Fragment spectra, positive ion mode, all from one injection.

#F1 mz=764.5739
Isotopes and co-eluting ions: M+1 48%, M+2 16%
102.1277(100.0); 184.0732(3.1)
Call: Unknown. Elutes at 5.8 min. CE 30.

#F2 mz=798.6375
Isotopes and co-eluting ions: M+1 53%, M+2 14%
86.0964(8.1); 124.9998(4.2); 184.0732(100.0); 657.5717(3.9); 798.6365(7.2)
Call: ether phosphatidylcholine; PC O-38:3; C46H88NO7P; [M+H]+. Elutes at 6.1 min. CE 30.
Peaks:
798.6365: C46H89NO7P+ precursor
184.0732: C5H15NO4P+
124.9998: C2H6O4P+
86.0964: C5H12N+

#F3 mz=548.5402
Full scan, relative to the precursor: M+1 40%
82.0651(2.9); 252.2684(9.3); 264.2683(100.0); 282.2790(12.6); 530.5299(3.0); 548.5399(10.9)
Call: The ion is C36H70NO2+. Elutes at 6.2 min. CE 30.
Peaks:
548.5399: C36H70NO2+ precursor
282.2790: C18H36NO+
264.2683: C18H34N+
252.2684: C17H34N+

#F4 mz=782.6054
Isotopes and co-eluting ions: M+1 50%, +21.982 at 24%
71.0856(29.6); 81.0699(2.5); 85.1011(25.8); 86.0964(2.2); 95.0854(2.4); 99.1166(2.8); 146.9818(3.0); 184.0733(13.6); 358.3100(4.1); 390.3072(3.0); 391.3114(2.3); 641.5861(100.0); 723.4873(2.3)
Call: The ion is C45H85NO7P+. Likely class: Glycerophospholipids. Elutes at 6.5 min. CE 30.
Peaks:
641.5861: C43H77O3+
358.3100: C24H40NO+
184.0733: C5H15NO4P+
85.1011: C6H13+
71.0856: C5H11+

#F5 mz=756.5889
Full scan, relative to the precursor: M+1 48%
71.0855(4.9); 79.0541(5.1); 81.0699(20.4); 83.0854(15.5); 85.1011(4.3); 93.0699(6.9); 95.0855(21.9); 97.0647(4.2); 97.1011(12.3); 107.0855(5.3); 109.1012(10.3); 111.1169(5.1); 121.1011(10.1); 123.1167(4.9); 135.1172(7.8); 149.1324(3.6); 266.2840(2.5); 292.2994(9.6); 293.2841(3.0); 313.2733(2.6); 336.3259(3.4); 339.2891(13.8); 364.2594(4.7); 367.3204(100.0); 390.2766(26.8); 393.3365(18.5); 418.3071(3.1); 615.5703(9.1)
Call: [M+H]+ of PE O-38:3, C43H82NO7P. Elutes at 6.5 min. CE 30.
Peaks:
615.5703: C41H75O3+
393.3365: C25H45O3+
390.2766: C20H41NO4P+
367.3204: C23H43O3+
339.2891: C21H39O3+
292.2994: C20H38N+
135.1172: C10H15+
123.1167: C9H15+
121.1011: C9H13+
111.1169: C8H15+
109.1012: C8H13+
107.0855: C8H11+
97.1011: C7H13+
97.0647: C6H9O+
95.0855: C7H11+
93.0699: C7H9+
85.1011: C6H13+
83.0854: C6H11+
81.0699: C6H9+
79.0541: C6H7+
71.0855: C5H11+

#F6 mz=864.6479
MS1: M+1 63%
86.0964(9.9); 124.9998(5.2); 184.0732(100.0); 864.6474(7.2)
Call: Ion C50H91NO8P+, likely [M+H]+ of C50H90NO8P; structure open. Elutes at 5.9 min. CE 30.
Peaks:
864.6474: C50H91NO8P+ precursor
184.0732: C5H15NO4P+
124.9998: C2H6O4P+
86.0964: C5H12N+

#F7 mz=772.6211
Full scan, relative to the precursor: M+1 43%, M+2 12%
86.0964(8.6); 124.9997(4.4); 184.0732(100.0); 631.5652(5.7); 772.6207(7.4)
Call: [M+H]+ of PC O-36:2, C44H86NO7P. Elutes at 6.3 min. CE 30.
Peaks:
772.6207: C44H87NO7P+ precursor
631.5652: C41H75O4+
184.0732: C5H15NO4P+
124.9997: C2H6O4P+
86.0964: C5H12N+

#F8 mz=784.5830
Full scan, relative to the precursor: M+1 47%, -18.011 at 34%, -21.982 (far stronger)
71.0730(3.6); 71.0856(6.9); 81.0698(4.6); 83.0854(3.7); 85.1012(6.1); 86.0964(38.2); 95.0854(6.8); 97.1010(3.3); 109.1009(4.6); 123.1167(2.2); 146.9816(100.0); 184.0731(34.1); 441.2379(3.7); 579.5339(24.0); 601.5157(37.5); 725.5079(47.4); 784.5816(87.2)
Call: Ion formula probably C42H84NNaO8P+. Likely class: Glycerophospholipids. Elutes at 6.0 min. CE 30.
Peaks:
784.5816: C42H84NNaO8P+ precursor
725.5079: C39H75NaO8P+ (C3H9N lost)
601.5157: C37H70NaO4+
579.5339: C37H71O4+
146.9816: C2H5NaO4P+
109.1009: C8H13+
95.0854: C7H11+
86.0964: C5H12N+
85.1012: C6H13+
81.0698: C6H9+
71.0856: C5H11+

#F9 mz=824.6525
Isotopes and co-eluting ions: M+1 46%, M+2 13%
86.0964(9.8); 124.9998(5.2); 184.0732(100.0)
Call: [M+H]+ of PC O-40:4, C48H90NO7P (rule-based lipid annotation). Only the total of carbons and double bonds is known. Elutes at 6.3 min. CE 30.
Peaks:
184.0732: C5H15NO4P+
124.9998: C2H6O4P+
86.0964: C5H12N+

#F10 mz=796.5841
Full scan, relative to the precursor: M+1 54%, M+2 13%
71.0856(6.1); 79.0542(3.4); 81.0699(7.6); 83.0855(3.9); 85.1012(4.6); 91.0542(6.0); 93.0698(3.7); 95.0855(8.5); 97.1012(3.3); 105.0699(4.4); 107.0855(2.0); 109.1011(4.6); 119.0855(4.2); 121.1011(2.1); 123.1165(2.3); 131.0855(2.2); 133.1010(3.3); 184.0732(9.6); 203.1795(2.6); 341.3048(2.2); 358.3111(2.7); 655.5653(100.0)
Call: The ion is C45H83NO8P+. Elutes at 6.1 min. CE 30.
Peaks:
655.5653: C43H75O4+
184.0732: C5H15NO4P+
119.0855: C9H11+
109.1011: C8H13+
105.0699: C8H9+
95.0855: C7H11+
91.0542: C7H7+
85.1012: C6H13+
81.0699: C6H9+
71.0856: C5H11+

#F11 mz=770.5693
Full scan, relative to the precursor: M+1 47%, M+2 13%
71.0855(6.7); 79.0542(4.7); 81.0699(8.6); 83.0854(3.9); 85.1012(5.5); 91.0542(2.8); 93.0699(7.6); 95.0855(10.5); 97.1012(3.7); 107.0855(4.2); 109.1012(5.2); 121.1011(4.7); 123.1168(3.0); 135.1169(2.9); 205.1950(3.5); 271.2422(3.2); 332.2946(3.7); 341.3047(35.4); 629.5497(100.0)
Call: Lipid: PE 38:3 (C43H80NO8P, [M+H]+). Elutes at 6.1 min. CE 30.
Peaks:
629.5497: C41H73O4+
341.3047: C21H41O3+
121.1011: C9H13+
109.1012: C8H13+
107.0855: C8H11+
95.0855: C7H11+
93.0699: C7H9+
85.1012: C6H13+
81.0699: C6H9+
79.0542: C6H7+
71.0855: C5H11+

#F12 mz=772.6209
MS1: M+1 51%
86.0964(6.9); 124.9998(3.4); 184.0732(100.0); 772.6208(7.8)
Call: [M+H]+ of PC O-36:2, C44H86NO7P. Elutes at 5.8 min. CE 30.
Peaks:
772.6208: C44H87NO7P+ precursor
184.0732: C5H15NO4P+
86.0964: C5H12N+

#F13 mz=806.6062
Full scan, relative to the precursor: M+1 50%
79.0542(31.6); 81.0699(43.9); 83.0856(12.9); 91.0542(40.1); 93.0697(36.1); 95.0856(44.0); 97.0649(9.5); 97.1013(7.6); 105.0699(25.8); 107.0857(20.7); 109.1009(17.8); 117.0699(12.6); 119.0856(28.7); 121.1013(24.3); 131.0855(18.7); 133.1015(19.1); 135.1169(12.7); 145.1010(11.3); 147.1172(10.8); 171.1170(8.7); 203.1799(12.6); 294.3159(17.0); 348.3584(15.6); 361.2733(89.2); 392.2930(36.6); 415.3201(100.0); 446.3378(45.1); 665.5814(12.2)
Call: [M+H]+ of PE O-42:6, C47H84NO7P. Elutes at 6.5 min. CE 30.
Peaks:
446.3378: C28H46O4+•
415.3201: C27H43O3+
392.2930: C20H43NO4P+
361.2733: C23H37O3+
294.3159: C20H40N+
203.1799: C15H23+
171.1170: C13H15+
147.1172: C11H15+
145.1010: C11H13+
135.1169: C10H15+
133.1015: C10H13+
131.0855: C10H11+
121.1013: C9H13+
119.0856: C9H11+
117.0699: C9H9+
109.1009: C8H13+
107.0857: C8H11+
105.0699: C8H9+
97.1013: C7H13+
97.0649: C6H9O+
95.0856: C7H11+
93.0697: C7H9+
91.0542: C7H7+
83.0856: C6H11+
81.0699: C6H9+
79.0542: C6H7+

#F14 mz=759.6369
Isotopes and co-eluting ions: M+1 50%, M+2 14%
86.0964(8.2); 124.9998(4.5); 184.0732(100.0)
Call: Ion C43H88N2O6P+, likely [M+H]+ of C43H87N2O6P; structure open. Elutes at 5.9 min. CE 30.
Peaks:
184.0732: C5H15NO4P+
124.9998: C2H6O4P+
86.0964: C5H12N+

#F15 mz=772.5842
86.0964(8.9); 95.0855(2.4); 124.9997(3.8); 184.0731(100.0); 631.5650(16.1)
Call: The ion is C43H83NO8P+. Elutes at 6.4 min. CE 30.
Peaks:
631.5650: C41H75O4+
184.0731: C5H15NO4P+
86.0964: C5H12N+

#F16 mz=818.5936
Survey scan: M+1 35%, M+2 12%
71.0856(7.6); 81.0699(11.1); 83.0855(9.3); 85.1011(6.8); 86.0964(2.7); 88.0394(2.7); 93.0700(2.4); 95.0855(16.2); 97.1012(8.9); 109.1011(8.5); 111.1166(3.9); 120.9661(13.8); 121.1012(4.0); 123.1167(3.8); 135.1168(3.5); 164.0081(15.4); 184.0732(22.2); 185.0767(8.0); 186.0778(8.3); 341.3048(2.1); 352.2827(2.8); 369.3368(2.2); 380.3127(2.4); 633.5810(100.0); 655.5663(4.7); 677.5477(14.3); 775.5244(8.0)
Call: Lipid: PS 38:1 (C44H84NO10P, [M+H]+). Only the total of carbons and double bonds is known. Elutes at 6.1 min. CE 30.
Peaks:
677.5477: C38H78O7P+
655.5663: C43H75O4+
633.5810: C41H77O4+
121.1012: C9H13+
109.1011: C8H13+
97.1012: C7H13+
95.0855: C7H11+
85.1011: C6H13+
83.0855: C6H11+
81.0699: C6H9+
71.0856: C5H11+

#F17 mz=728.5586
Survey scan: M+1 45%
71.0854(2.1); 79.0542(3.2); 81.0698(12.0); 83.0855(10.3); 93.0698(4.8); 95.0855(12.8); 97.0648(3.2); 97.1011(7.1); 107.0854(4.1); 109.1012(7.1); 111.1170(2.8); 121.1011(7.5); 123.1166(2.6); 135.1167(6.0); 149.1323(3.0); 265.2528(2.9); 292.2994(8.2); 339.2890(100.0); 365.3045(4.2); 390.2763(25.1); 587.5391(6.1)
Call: Ion C41H79NO7P+, likely [M+H]+ of C41H78NO7P; structure open. Likely class: Glycerophospholipids. Elutes at 5.9 min. CE 30.
Peaks:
587.5391: C39H71O3+
390.2763: C20H41NO4P+
365.3045: C23H41O3+
339.2890: C21H39O3+
292.2994: C20H38N+
135.1167: C10H15+
121.1011: C9H13+
109.1012: C8H13+
107.0854: C8H11+
97.1011: C7H13+
95.0855: C7H11+
93.0698: C7H9+
83.0855: C6H11+
81.0698: C6H9+

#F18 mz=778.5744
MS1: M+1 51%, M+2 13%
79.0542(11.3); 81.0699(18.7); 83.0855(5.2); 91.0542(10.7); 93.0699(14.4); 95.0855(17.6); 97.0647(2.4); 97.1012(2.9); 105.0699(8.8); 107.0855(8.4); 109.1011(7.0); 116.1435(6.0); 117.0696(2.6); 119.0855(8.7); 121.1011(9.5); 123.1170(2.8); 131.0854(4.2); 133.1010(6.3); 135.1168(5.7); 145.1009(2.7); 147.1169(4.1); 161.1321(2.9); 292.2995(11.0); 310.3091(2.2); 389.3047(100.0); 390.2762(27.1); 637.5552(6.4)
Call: Ion C45H81NO7P+, likely [M+H]+ of C45H80NO7P; structure open. Likely class: Glycerophospholipids. Elutes at 5.8 min. CE 30.
Peaks:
637.5552: C43H73O3+
390.2762: C20H41NO4P+
389.3047: C25H41O3+
292.2995: C20H38N+
147.1169: C11H15+
135.1168: C10H15+
133.1010: C10H13+
131.0854: C10H11+
121.1011: C9H13+
119.0855: C9H11+
116.1435: C7H18N+
109.1011: C8H13+
107.0855: C8H11+
105.0699: C8H9+
95.0855: C7H11+
93.0699: C7H9+
91.0542: C7H7+
83.0855: C6H11+
81.0699: C6H9+
79.0542: C6H7+

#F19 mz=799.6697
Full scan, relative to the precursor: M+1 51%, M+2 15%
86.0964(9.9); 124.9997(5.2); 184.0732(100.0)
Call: Fragments are those of a sphingomyelin. Mass fits SM 41:2;O2, C46H91N2O6P, as [M+H]+. Sum composition; the individual chains are not resolved. Elutes at 6.2 min. CE 30.
Peaks:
184.0732: C5H15NO4P+
124.9997: C2H6O4P+
86.0964: C5H12N+

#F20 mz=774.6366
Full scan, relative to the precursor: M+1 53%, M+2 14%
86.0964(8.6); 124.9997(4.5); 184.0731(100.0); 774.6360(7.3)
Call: Ion C44H89NO7P+, likely [M+H]+ of C44H88NO7P; structure open. Likely class: Glycerophospholipids. Elutes at 6.4 min. CE 30.
Peaks:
774.6360: C44H89NO7P+ precursor
184.0731: C5H15NO4P+
124.9997: C2H6O4P+
86.0964: C5H12N+

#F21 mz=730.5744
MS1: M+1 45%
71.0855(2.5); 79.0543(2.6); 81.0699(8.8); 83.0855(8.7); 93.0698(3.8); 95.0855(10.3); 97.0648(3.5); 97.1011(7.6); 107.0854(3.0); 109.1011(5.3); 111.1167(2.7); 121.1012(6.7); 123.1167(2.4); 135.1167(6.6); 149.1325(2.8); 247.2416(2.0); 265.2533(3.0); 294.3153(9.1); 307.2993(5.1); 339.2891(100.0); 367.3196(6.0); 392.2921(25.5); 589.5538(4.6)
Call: The ion is C41H81NO7P+. Likely class: Glycerophospholipids. Elutes at 6.6 min. CE 30.
Peaks:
589.5538: C39H73O3+
392.2921: C20H43NO4P+
367.3196: C23H43O3+
339.2891: C21H39O3+
307.2993: C21H39O+
294.3153: C20H40N+
135.1167: C10H15+
121.1012: C9H13+
109.1011: C8H13+
97.1011: C7H13+
95.0855: C7H11+
83.0855: C6H11+
81.0699: C6H9+

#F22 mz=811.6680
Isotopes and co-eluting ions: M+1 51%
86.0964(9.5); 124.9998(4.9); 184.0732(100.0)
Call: Fragments are those of a sphingomyelin. Mass fits SM 42:3;O2, C47H91N2O6P, as [M+H]+. Elutes at 6.0 min. CE 30.
Peaks:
184.0732: C5H15NO4P+
124.9998: C2H6O4P+
86.0964: C5H12N+

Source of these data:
Organism: Homo sapiens
Acquired on: Thermo Q Exactive HF hybrid Orbitrap
Treatment: fatty acid supplementation
Method: reversed phase C18, positive mode
Genotype: HADHA mutant
Time: 12 days
Mass range: lowmz
Material: iPSC-derived cardiomyocytes
Study: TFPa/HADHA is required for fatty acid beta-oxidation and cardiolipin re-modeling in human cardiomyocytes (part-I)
